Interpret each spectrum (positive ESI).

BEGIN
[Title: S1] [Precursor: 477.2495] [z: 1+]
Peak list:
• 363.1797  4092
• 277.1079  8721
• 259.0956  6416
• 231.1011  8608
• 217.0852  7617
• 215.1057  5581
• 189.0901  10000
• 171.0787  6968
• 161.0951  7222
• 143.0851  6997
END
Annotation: Ion formula C26H37O8+; adduct and structure open. May be an in-source fragment. RT 3.9 min.
Peak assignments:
  143.0851: C11H11+
  161.0951: C11H13O+
  189.0901: C12H13O2+
  215.1057: C14H15O2+
  217.0852: C13H13O3+
  231.1011: C14H15O3+
  259.0956: C15H15O4+
  363.1797: C20H27O6+

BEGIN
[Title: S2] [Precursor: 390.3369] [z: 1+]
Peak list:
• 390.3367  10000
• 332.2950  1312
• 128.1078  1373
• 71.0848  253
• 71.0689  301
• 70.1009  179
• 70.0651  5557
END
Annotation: Ion formula C25H44NO2+; adduct and structure open. RT 5.1 min.
Peak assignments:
  70.0651: C4H8N+
  71.0848: C5H11+
  332.2950: C22H38NO+ loss of C3H6O
  390.3367: precursor

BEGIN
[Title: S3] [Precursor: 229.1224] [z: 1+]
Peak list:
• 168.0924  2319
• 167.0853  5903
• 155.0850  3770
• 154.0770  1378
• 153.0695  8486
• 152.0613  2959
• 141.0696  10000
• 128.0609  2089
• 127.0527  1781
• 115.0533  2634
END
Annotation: C15H17O2+; most likely C15H16O2 as [M+H]+. No structure assigned. RT 3.9 min.
Peak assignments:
  115.0533: C9H7+
  128.0609: C10H8+•
  141.0696: C11H9+ loss of C4H8O2
  152.0613: C12H8+•
  153.0695: C12H9+ loss of C3H8O2
  154.0770: C12H10+•
  155.0850: C12H11+ loss of C3H6O2
  167.0853: C13H11+ loss of C2H6O2
  168.0924: C13H12+•

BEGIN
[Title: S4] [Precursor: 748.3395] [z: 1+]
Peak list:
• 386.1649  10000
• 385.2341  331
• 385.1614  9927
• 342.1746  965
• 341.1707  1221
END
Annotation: Unassigned. RT 2.0 min.

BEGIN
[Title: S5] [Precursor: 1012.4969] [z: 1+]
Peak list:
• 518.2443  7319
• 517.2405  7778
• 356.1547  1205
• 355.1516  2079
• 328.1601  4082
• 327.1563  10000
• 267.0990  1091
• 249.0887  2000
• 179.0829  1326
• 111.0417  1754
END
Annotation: No confident match or formula. RT 2.7 min.

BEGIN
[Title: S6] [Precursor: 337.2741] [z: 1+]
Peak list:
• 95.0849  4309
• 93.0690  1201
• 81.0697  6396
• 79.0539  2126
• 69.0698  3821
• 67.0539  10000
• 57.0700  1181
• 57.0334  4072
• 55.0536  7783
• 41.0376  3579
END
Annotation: Ion formula C21H37O3+; adduct and structure open. RT 4.0 min.
Peak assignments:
  41.0376: C3H5+
  55.0536: C4H7+
  57.0334: C3H5O+
  57.0700: C4H9+
  67.0539: C5H7+
  69.0698: C5H9+
  79.0539: C6H7+
  81.0697: C6H9+
  93.0690: C7H9+
  95.0849: C7H11+

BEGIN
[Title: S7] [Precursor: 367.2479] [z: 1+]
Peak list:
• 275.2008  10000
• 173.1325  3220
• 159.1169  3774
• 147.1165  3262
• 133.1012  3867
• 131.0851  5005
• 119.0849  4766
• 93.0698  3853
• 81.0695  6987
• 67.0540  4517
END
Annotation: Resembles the [M+H-H2O]+ spectrum of FA 18:2;O3 (m/z 311.2217); the precursor differs by +C3H4O. Ion formula C21H35O5+. RT 3.5 min.
Peak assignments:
  67.0540: C5H7+
  81.0695: C6H9+
  93.0698: C7H9+
  119.0849: C9H11+
  131.0851: C10H11+
  133.1012: C10H13+
  147.1165: C11H15+
  159.1169: C12H15+
  173.1325: C13H17+
  275.2008: C18H27O2+ loss of C3H8O3

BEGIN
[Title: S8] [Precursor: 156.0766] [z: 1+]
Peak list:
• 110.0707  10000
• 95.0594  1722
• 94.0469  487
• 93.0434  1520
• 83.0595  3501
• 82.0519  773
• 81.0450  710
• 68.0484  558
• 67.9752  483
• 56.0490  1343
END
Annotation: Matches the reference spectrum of histidine. Formula C6H9N3O2, ion [M+H]+, structure NC(Cc1cnc[nH]1)C(=O)O. Belongs to Organic acids and derivatives > Carboxylic acids and derivatives. RT 0.4 min.
Peak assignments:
  56.0490: C3H6N+
  68.0484: C4H6N+ loss of C2H4N2O2
  81.0450: C4H5N2+ (piece *Cc1cnc[nH]1)
  83.0595: C4H7N2+ (piece *Cc1cnc[nH]1)
  93.0434: C5H5N2+ loss of CH5NO2
  95.0594: C5H7N2+ loss of CH3NO2
  110.0707: C5H8N3+ histidine immonium

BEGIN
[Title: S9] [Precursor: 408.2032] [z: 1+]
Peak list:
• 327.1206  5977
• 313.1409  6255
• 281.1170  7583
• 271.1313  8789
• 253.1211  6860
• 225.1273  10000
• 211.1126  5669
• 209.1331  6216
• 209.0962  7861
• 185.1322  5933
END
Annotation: C21H30NO7+; most likely C21H26O7 as [M+NH4]+. No structure assigned. RT 1.9 min.
Peak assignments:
  185.1322: C14H17+
  209.0962: C15H13O+
  225.1273: C16H17O+
  271.1313: C17H19O3+
  281.1170: C18H17O3+
  313.1409: C19H21O4+ loss of C2H9NO3
  327.1206: C19H19O5+ loss of C2H11NO2

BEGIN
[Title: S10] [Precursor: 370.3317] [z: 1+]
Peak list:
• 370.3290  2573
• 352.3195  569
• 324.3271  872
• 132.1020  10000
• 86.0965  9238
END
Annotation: C22H44NO3+; most likely C22H43NO3 as [M+H]+. No structure assigned. Class: Carboxylic acids and derivatives. RT 5.0 min.
Candidates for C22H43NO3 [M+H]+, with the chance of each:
  Leu-C16:0, CCCCCCCCCCCCCCCC(=O)NC(CC(C)C)C(=O)O 0.30
  N-Palmitoyl isoleucine, CCCCCCCCCCCCCCCC(=O)NC(C(=O)O)C(C)CC 0.09
  other 0.61
Peak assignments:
  86.0965: C5H12N+
  132.1020: C6H14NO2+
  352.3195: C22H42NO2+ loss of H2O
  370.3290: precursor

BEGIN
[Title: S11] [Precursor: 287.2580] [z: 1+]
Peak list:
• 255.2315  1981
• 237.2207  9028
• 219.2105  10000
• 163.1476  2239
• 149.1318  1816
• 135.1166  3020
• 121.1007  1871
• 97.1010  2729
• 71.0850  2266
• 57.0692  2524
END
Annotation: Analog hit: 16-hydroxypalmitic acid | O=C(O)CCCCCCCCCCCCCCCO | [M+H]+ | delta +14.0157 | +CH2. Likely C17H34O3, observed as [M+H]+. Most simply one more CH2 (methylated form or homolog), position undetermined. Treat the relationship as a lead only. RT 3.9 min.
Peak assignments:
  57.0692: C4H9+
  71.0850: C5H11+
  97.1010: C7H13+
  121.1007: C9H13+
  135.1166: C10H15+
  149.1318: C11H17+
  219.2105: C16H27+ loss of CH8O3
  237.2207: C16H29O+ loss of CH6O2
  255.2315: C16H31O2+ loss of CH4O

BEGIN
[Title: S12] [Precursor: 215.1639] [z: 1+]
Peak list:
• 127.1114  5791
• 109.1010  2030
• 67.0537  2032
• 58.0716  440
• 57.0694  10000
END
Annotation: Ion formula C12H23O3+; adduct and structure open. RT 4.5 min.
Peak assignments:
  57.0694: C4H9+
  67.0537: C5H7+
  109.1010: C8H13+
  127.1114: C8H15O+ loss of C4H8O2

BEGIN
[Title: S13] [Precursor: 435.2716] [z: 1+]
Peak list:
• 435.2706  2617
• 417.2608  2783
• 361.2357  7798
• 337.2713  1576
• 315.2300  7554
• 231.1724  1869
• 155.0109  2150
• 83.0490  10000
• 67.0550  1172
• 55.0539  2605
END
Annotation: C23H40NaO6+; most likely C23H40O6 as [M+Na]+. No structure assigned. RT 5.2 min.
Peak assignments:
  55.0539: C4H7+
  83.0490: C5H7O+
  231.1724: C16H23O+
  315.2300: C21H31O2+
  361.2357: C22H33O4+ loss of CH7NaO2
  417.2608: C23H38NaO5+ loss of H2O
  435.2706: precursor

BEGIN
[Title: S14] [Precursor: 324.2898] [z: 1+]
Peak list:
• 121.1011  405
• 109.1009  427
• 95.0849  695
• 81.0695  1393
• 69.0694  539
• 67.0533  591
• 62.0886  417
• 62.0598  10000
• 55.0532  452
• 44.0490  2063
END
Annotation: [M+H]+ of NAE 18:2, C20H37NO2. RT 3.5 min.
Peak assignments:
  44.0490: C2H6N+
  55.0532: C4H7+
  62.0598: C2H8NO+
  67.0533: C5H7+
  69.0694: C5H9+
  81.0695: C6H9+
  95.0849: C7H11+
  109.1009: C8H13+
  121.1011: C9H13+

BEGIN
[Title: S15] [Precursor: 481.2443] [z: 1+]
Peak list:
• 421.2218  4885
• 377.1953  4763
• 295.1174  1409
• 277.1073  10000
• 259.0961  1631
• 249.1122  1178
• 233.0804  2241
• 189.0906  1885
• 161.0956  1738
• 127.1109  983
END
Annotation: Ion formula C25H37O9+; adduct and structure open. May be an in-source fragment. RT 3.4 min.
Peak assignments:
  127.1109: C8H15O+
  161.0956: C11H13O+
  189.0906: C12H13O2+
  233.0804: C13H13O4+
  249.1122: C14H17O4+
  259.0961: C15H15O4+
  277.1073: C15H17O5+
  295.1174: C15H19O6+
  377.1953: C21H29O6+
  421.2218: C23H33O7+ loss of C2H4O2

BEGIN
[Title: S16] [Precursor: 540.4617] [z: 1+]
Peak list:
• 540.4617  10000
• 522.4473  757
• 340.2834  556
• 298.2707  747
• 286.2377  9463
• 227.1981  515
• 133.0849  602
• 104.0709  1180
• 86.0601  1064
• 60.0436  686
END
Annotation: Ion formula probably C32H62NO5+. RT 5.9 min.
Peak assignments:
  60.0436: C2H6NO+
  86.0601: C4H8NO+
  104.0709: C4H10NO2+
  286.2377: C16H32NO3+
  340.2834: C20H38NO3+
  522.4473: C32H60NO4+ loss of H2O
  540.4617: precursor

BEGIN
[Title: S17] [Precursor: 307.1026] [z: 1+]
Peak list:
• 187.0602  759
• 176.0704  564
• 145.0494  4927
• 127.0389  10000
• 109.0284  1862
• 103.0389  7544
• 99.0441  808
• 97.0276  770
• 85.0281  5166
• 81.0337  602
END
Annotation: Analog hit: Turanose | OCC1OC(OC2C(O)C(O)COC2(O)CO)C(O)C(O)C1O | [M+H-H2O]+ | delta -18.0106 | -H2O. That gives C12H19O9+. The scaffold is a hypothesis. RT 1.4 min.
Peak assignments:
  81.0337: C5H5O+
  85.0281: C4H5O2+
  97.0276: C5H5O2+
  99.0441: C5H7O2+
  103.0389: C4H7O3+
  109.0284: C6H5O2+
  127.0389: C6H7O3+
  145.0494: C6H9O4+

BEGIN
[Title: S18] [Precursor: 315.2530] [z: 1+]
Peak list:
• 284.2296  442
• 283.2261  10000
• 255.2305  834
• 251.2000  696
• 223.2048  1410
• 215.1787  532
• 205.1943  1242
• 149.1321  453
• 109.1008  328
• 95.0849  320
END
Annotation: C18H35O4+; most likely C18H34O4 as [M+H]+. No structure assigned. Class: Fatty Acyls. RT 4.8 min.
Candidates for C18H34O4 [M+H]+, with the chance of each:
  Dimethyl hexadecanedioate, COC(=O)CCCCCCCCCCCCCCC(=O)OC 0.48
  other 0.52
Peak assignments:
  149.1321: C11H17+
  205.1943: C15H25+
  215.1787: C16H23+
  223.2048: C15H27O+ loss of C3H8O3
  251.2000: C16H27O2+ loss of C2H8O2
  255.2305: C16H31O2+ loss of C2H4O2
  283.2261: C17H31O3+ loss of CH4O

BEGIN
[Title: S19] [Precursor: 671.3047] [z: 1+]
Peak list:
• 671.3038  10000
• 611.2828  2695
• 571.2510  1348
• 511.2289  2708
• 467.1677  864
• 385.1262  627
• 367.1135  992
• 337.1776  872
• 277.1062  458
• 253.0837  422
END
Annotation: C34H48NaO12+; most likely C34H48O12 as [M+Na]+. No structure assigned. RT 4.1 min.
Peak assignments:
  277.1062: C15H17O5+
  367.1135: C19H20NaO6+
  467.1677: C24H28NaO8+
  671.3038: precursor

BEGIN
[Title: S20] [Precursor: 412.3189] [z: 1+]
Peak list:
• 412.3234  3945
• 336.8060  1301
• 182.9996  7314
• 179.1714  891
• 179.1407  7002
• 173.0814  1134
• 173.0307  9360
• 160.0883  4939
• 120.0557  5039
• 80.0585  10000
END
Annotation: Ion formula C25H43NNaO2+; adduct and structure open. Another ion of the same compound would help confirm this. RT 5.1 min.
Peak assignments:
  120.0557: C8H8O+•
  160.0883: C11H12O+•
  179.1407: C10H20NaO+

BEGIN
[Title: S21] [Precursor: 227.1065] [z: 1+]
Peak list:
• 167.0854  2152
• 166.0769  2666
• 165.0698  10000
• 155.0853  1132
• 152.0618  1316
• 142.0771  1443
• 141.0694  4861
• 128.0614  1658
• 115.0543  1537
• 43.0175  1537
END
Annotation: Ion formula C15H15O2+; adduct and structure open. RT 2.8 min.
Peak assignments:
  43.0175: C2H3O+
  115.0543: C9H7+
  128.0614: C10H8+•
  141.0694: C11H9+ loss of C4H6O2
  142.0771: C11H10+•
  152.0618: C12H8+•
  155.0853: C12H11+ loss of C3H4O2
  165.0698: C13H9+ loss of C2H6O2
  166.0769: C13H10+•
  167.0854: C13H11+ loss of C2H4O2

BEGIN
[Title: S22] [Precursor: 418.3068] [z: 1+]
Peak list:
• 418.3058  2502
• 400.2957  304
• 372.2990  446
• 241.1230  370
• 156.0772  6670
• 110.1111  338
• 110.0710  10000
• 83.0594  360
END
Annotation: C24H40N3O3+; most likely C24H39N3O3 as [M+H]+. No structure assigned. Class: Carboxylic acids and derivatives. RT 1.8 min.
Peak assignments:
  110.0710: C5H8N3+
  372.2990: C23H38N3O+ loss of CH2O2
  418.3058: precursor

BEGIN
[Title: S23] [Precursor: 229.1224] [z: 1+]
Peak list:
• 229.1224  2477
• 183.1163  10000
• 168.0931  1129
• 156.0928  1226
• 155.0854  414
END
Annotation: Ion formula C15H17O2+; adduct and structure open. RT 3.4 min.
Peak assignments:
  155.0854: C12H11+ loss of C3H6O2
  156.0928: C12H12+•
  168.0931: C13H12+•
  183.1163: C14H15+ loss of CH2O2
  229.1224: precursor

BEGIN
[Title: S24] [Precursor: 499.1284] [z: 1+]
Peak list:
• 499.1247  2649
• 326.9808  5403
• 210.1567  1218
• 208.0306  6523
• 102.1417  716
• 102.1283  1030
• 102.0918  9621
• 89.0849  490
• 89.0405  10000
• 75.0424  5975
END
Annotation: No annotation. RT 5.6 min.

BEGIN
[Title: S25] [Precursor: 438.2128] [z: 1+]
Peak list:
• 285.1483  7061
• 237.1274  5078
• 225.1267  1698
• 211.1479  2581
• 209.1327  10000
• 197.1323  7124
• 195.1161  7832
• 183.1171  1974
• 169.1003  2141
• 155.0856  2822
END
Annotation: C22H32NO8+; most likely C22H28O8 as [M+NH4]+. No structure assigned. RT 1.9 min.
Peak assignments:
  155.0856: C12H11+
  169.1003: C13H13+
  183.1171: C14H15+
  195.1161: C15H15+
  197.1323: C15H17+
  209.1327: C16H17+
  211.1479: C16H19+
  225.1267: C16H17O+
  237.1274: C17H17O+
  285.1483: C18H21O3+

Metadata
Source: Thapsia garganica
Preparation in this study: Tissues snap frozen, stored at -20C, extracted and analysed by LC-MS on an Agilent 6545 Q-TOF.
Title: Thapsia Chemical Defense
